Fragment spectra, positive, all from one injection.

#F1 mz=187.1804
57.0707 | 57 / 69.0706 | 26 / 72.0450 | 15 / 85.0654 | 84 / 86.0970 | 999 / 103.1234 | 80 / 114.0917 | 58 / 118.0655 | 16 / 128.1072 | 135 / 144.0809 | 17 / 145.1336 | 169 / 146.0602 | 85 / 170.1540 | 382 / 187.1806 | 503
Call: Likely formula C10H22N2O ([M+H]+, ion C10H23N2O+). Estimated probability 0.97. Elutes at 0.8 min.
Possible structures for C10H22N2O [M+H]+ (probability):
  0.06 C5:0 Cadaverine, CCCCC(=O)NCCCCCN (in silico)
  0.05 N-(5-aminopentyl)-3-methylbutanamide, CC(C)CC(=O)NCCCCCN (in silico)
  0.89 not listed

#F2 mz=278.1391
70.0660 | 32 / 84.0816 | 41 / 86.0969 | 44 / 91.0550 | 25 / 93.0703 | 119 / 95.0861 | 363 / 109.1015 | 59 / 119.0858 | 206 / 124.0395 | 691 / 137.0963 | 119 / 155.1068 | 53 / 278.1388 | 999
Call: Composition C15H20NO4+; not identified further. Estimated probability 0.95. Elutes at 2.0 min.

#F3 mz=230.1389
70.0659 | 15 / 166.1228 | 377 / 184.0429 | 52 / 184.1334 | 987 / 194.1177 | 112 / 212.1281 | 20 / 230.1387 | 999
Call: Likely formula C11H19NO4 ([M+H]+, ion C11H20NO4+). Likely class: Carboxylic acids and derivatives. Estimated probability 0.98. Elutes at 0.6 min.
Possible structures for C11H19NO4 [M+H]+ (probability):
  0.24 1-(5-carboxypentyl)pyrrolidine-2-carboxylic acid, O=C(O)CCCCCN1CCCC1C(=O)O
  0.13 CC(C)CC(C(=O)O)N1CCCC1C(=O)O
  0.05 O=C(O)CCCC(NC1CCCC1)C(=O)O
  0.03 C=CCCCNC(CCCC(=O)O)C(=O)O (in silico)
  0.55 not listed

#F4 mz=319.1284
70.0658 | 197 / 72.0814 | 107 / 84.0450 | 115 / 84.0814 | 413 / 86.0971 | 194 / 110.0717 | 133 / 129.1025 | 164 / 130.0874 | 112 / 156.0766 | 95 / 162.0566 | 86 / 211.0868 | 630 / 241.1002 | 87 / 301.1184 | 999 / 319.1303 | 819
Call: Likely formula C16H18N2O5 ([M+H]+, ion C16H19N2O5+). Estimated probability 0.77. Elutes at 0.6 min.
Possible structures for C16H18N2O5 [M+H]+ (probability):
  0.11 1-(9H-pyrido[3,4-b]indol-1-yl)pentane-1,2,3,4,5-pentol, OCC(O)C(O)C(O)C(O)c1nccc2c1[nH]c1ccccc12 (in silico)
  0.06 OCc1cc2c([nH]c3ccccc32)c(C(O)C(O)C(O)CO)n1
  0.04 1-(1H-perimidin-2-yl)pentane-1,2,3,4,5-pentol, OCC(O)C(O)C(O)C(O)C1=Nc2cccc3cccc(c23)N1
  0.79 not listed

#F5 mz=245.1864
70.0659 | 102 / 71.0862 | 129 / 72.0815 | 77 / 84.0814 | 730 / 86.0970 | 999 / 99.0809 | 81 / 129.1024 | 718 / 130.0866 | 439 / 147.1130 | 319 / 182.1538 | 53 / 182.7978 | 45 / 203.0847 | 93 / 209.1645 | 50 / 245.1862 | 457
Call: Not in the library, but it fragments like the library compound (CCCC=CC(=O)NC(CCCCN)C(=O)O) offset by +2.0157 = +H2. So [M+H]+ of C12H24N2O3. The link is tentative. Elutes at 1.6 min.

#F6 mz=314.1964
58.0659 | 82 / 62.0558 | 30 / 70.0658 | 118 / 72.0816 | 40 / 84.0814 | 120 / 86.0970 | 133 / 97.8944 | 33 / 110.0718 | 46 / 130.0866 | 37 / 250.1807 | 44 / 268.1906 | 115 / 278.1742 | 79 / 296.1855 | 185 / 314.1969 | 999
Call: Composition C16H28NO5+; not identified further. Estimated probability 1.00. Elutes at 2.0 min.

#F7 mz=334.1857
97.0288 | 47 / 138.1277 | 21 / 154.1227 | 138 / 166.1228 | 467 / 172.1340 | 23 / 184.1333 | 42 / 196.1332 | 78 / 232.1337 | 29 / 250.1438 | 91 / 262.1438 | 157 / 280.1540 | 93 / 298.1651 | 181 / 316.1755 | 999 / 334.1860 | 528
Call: Likely formula C15H27NO7 ([M+H]+, ion C15H28NO7+). Estimated probability 0.91. Elutes at 1.1 min.

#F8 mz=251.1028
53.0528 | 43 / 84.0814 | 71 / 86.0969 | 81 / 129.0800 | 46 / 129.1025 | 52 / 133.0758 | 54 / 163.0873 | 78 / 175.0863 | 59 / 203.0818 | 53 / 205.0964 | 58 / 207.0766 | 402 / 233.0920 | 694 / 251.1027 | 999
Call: Composition C12H15N2O4+; not identified further. Estimated probability 0.99. Elutes at 1.4 min.

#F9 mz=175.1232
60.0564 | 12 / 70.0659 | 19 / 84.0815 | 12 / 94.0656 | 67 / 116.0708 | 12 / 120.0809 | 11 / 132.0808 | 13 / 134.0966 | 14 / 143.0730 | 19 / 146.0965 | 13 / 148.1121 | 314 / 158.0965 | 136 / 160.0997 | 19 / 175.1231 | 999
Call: Composition C11H15N2+; not identified further. Estimated probability 0.97. Elutes at 0.6 min.

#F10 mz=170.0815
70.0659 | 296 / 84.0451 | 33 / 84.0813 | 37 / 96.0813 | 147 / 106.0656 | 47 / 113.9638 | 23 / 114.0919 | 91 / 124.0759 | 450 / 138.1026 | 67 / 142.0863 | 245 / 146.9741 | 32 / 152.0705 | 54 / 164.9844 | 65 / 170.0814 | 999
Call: Composition C8H12NO3+; not identified further. Estimated probability 1.00. Elutes at 0.6 min.

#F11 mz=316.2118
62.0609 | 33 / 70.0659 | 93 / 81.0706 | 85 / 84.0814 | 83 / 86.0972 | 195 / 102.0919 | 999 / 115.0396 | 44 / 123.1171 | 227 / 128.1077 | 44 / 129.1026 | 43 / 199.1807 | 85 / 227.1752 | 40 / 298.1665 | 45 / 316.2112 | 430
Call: Likely formula C16H29NO5 ([M+H]+, ion C16H30NO5+). Likely class: Fatty Acyls. Estimated probability 0.95. Elutes at 1.9 min.
Possible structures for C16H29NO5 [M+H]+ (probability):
  0.10 COC(=O)CCC(=O)OCCN1C(C)(C)CC(O)CC1(C)C
  0.04 CC1(C)CC(OC(=O)CCCC(=O)O)CC(C)(C)N1CCO (in silico)
  0.04 COC(=O)CCC(=O)OC1CC(C)(C)N(CCO)C(C)(C)C1 (in silico)
  0.82 not listed

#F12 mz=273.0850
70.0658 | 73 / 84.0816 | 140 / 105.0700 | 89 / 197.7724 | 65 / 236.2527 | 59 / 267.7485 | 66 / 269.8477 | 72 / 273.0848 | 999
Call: Composition C12H14N2NaO4+; not identified further. This ion alone may not settle the call. Estimated probability 0.97. Elutes at 1.4 min.

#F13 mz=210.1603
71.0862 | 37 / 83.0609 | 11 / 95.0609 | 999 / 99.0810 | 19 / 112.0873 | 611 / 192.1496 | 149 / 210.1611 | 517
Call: Likely formula C11H19N3O ([M+H]+, ion C11H20N3O+). Likely class: Fatty Acyls. Estimated probability 1.00. Elutes at 1.6 min.

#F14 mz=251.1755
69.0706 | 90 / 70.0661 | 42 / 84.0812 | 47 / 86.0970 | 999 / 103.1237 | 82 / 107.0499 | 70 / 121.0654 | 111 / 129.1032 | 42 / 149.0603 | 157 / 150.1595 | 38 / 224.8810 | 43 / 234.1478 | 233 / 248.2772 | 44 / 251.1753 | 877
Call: Likely formula C14H22N2O2 ([M+H]+, ion C14H23N2O2+). Estimated probability 0.95. Elutes at 1.0 min.
Possible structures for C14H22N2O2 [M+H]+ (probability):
  0.14 NCCCCCNC(=O)CCc1ccccc1O (in silico)
  0.07 NCCCCCNC(=O)CCc1ccc(O)cc1 (in silico)
  0.79 not listed

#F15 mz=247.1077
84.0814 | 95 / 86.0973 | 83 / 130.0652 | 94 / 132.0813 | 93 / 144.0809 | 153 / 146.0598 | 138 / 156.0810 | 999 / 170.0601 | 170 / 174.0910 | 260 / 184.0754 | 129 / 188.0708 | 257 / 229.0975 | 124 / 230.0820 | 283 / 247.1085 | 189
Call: Likely formula C13H14N2O3 ([M+H]+, ion C13H15N2O3+). Estimated probability 0.94. Elutes at 1.2 min.
Possible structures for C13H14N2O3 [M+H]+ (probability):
  0.43 O=C(O)C1Cc2c([nH]c3ccccc23)C(CO)N1
  0.04 2-amino-5-(1H-indol-3-yl)-4-oxopentanoic acid, NC(CC(=O)Cc1c[nH]c2ccccc12)C(=O)O
  0.53 not listed

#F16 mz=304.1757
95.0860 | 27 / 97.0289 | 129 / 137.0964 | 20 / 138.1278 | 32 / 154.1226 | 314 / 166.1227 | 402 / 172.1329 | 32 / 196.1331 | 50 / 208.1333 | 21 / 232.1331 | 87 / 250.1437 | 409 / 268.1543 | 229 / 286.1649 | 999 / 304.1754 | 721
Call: Likely formula C14H25NO6 ([M+H]+, ion C14H26NO6+). Estimated probability 0.99. Elutes at 1.3 min.
Possible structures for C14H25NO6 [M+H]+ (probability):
  0.14 O=C(O)CC1(CNCC2(O)OCC(O)C2O)CCCCC1 (in silico)
  0.03 CC(C)CC1CC(=O)N(CC2(O)OCC(O)C(O)C2O)C1
  0.83 not listed

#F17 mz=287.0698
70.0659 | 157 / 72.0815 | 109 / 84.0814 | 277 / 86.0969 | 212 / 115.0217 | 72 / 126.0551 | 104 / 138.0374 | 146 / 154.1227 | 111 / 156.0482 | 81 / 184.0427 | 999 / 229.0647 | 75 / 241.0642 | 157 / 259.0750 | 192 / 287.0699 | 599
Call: Composition C11H15N2O5S+; not identified further. Estimated probability 0.99. Elutes at 0.6 min.

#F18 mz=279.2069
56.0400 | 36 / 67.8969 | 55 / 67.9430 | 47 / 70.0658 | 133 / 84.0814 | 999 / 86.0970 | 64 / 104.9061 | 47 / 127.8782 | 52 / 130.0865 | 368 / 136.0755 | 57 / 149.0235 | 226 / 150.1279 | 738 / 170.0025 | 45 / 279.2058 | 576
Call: Composition C16H27N2O2+; not identified further. Likely class: Carboxylic acids and derivatives. Estimated probability 0.99. Elutes at 0.8 min.

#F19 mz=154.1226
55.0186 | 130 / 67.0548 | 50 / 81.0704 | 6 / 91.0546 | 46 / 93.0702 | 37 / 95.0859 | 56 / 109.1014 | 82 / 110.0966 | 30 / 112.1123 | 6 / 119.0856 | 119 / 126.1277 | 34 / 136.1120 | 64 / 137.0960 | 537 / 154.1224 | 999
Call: Composition C9H16NO+; not identified further. Estimated probability 1.00. Elutes at 1.1 min.

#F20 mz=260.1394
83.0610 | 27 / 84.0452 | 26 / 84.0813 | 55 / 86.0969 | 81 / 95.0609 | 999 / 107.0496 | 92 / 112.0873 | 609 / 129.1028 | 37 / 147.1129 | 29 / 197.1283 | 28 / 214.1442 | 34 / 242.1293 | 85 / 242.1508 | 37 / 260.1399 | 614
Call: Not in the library, but it fragments like FA 9:4 amide of histamine offset by +15.9949 = +O. Likely C14H17N3O2, observed as [M+H]+. The formula is firmer than the structure. Elutes at 0.6 min.

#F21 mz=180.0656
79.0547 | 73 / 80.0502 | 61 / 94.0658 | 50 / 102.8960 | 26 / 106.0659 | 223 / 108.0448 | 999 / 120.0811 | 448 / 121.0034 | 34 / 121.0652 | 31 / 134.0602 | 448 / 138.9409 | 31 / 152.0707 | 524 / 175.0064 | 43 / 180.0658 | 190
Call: Composition C9H10NO3+; not identified further. Estimated probability 0.99. Elutes at 1.2 min.
Possible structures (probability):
  0.12 2-[2-formyl-5-(hydroxymethyl)pyrrol-1-yl]propanoic acid, CC(C(=O)O)n1c(C=O)ccc1CO as [M+H-H2O]+ (in silico)
  0.08 CC1C(=O)OCc2ccc(C=O)n21 as [M+H]+
  0.80 not listed

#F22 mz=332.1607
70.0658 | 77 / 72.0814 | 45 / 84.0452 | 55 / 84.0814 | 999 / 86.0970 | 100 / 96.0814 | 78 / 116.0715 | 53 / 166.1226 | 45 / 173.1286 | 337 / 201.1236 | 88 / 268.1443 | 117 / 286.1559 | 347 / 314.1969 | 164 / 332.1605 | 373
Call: Level 4: C17H21N3O4 | [M+H]+. Elutes at 2.0 min.

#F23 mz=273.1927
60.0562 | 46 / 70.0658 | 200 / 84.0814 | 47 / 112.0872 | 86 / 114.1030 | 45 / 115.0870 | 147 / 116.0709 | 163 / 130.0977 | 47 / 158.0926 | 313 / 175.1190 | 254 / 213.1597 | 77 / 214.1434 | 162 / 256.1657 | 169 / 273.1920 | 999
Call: [M+H]+ of Arg-C6:0 (C12H24N4O3); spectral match. CCCCCC(=O)NC(CCCN=C(N)N)C(=O)O. Elutes at 1.9 min.

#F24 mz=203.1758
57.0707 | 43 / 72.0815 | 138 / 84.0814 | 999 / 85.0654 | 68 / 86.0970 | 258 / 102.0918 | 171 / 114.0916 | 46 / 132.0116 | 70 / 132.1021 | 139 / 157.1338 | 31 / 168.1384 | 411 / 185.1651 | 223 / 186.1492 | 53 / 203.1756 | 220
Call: Composition C10H23N2O2+; not identified further. Estimated probability 0.99. Elutes at 0.6 min.

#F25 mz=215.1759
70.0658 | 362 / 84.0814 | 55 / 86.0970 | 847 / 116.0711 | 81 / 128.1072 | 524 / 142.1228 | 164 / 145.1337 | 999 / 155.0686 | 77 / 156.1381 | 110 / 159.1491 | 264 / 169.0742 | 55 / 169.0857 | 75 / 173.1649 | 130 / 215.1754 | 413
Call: Likely formula C11H22N2O2 ([M+H]+, ion C11H23N2O2+). Likely class: Carboxylic acids and derivatives. Estimated probability 0.95. Elutes at 2.1 min.
Possible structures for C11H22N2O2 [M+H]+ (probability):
  0.20 CCCC(=O)NCCCCCNC(C)=O (in silico)
  0.80 not listed

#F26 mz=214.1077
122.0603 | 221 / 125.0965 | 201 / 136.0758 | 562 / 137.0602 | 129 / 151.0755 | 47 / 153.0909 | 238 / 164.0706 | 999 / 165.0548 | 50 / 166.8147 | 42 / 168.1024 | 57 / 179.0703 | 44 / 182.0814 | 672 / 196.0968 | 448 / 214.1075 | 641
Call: Likely formula C10H15NO4 ([M+H]+, ion C10H16NO4+). Estimated probability 0.96. Elutes at 1.4 min.

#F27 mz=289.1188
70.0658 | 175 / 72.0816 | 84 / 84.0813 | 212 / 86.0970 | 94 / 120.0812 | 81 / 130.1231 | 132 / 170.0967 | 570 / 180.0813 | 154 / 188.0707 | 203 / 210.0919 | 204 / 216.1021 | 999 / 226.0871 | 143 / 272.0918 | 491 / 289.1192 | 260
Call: Likely formula C15H16N2O4 ([M+H]+, ion C15H17N2O4+). Estimated probability 0.89. Elutes at 2.1 min.
Possible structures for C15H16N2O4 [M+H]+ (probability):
  0.27 O=C(O)CCC1NC(C(=O)O)Cc2c1[nH]c1ccccc21
  0.73 not listed

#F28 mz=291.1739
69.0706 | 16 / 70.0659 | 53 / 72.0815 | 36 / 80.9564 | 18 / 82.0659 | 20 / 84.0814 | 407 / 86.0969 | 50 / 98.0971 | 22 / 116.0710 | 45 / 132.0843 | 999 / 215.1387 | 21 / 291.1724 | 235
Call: Likely formula C13H26N2O3S ([M+H]+, ion C13H27N2O3S+). Likely class: Carboxylic acids and derivatives. Estimated probability 0.98. Elutes at 2.1 min.

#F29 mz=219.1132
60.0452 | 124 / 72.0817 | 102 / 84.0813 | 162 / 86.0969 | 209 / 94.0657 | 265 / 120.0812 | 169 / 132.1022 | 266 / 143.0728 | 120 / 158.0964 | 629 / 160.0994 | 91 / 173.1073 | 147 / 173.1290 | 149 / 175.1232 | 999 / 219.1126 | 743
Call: Tentative composition C12H15N2O2+. Estimated probability 0.52. Elutes at 0.7 min.

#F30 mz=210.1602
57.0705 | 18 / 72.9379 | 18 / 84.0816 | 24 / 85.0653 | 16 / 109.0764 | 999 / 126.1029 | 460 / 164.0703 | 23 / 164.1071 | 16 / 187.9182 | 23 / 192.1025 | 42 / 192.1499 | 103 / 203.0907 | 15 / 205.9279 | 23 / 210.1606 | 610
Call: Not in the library, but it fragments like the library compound (CCCCC(=O)NCCc1c[nH]cn1) offset by +14.0157 = +CH2. So [M+H]+ of C11H19N3O. Reads as one more CH2 (methylated form or homolog). Treat the relationship as a lead only. Elutes at 0.8 min.

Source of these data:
Source: Homo sapiens
Mass spectrometer: Q Exactive
Sample: time: visit T3; method: C18 reverse phase, ESI positive, Q Exactive; treatment: anti-inflammatory diet; clinical group: rheumatoid arthritis; material: feces; extract: methanol-water (1:1)
Dataset: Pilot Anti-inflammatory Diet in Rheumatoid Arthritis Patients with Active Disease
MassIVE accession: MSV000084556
